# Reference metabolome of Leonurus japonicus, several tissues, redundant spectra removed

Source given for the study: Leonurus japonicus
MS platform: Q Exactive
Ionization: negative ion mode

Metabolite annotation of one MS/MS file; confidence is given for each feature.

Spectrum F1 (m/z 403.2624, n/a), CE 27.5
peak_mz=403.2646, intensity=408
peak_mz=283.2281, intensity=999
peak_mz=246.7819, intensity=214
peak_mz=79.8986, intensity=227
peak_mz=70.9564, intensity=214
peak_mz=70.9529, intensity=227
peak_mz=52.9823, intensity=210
No confident match or formula.

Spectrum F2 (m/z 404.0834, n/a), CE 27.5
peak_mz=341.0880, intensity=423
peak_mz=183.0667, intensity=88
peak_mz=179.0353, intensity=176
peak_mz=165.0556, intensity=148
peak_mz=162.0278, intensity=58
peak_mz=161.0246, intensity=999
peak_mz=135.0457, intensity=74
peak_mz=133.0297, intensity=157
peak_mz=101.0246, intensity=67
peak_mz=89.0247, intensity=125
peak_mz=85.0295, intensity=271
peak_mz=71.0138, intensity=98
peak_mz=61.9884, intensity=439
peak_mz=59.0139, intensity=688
Best ion formula, uncertain: C15H18NO12-.
Annotated peaks: m/z 183.0667 C9H11O4-; m/z 179.0353 C9H7O4-; m/z 165.0556 C9H9O3-; m/z 161.0246 C9H5O3-; m/z 135.0457 C8H7O2-; m/z 133.0297 C8H5O2-; m/z 101.0246 C4H5O3-; m/z 89.0247 C3H5O3-; m/z 85.0295 C4H5O2-; m/z 71.0138 C3H3O2-; m/z 59.0139 C2H3O2-

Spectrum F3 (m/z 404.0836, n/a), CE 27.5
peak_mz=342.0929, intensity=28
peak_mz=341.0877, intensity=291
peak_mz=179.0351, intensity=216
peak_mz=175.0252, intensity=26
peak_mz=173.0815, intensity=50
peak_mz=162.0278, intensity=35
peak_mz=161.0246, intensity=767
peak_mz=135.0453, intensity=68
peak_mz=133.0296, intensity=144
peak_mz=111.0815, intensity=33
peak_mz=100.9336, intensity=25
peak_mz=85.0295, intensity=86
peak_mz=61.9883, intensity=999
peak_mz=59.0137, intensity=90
Best ion formula, uncertain: C15H18NO12-.
Annotated peaks: m/z 179.0351 C9H7O4-; m/z 173.0815 C8H13O4-; m/z 161.0246 C9H5O3-; m/z 135.0453 C8H7O2-; m/z 133.0296 C8H5O2-; m/z 85.0295 C4H5O2-; m/z 59.0137 C2H3O2-
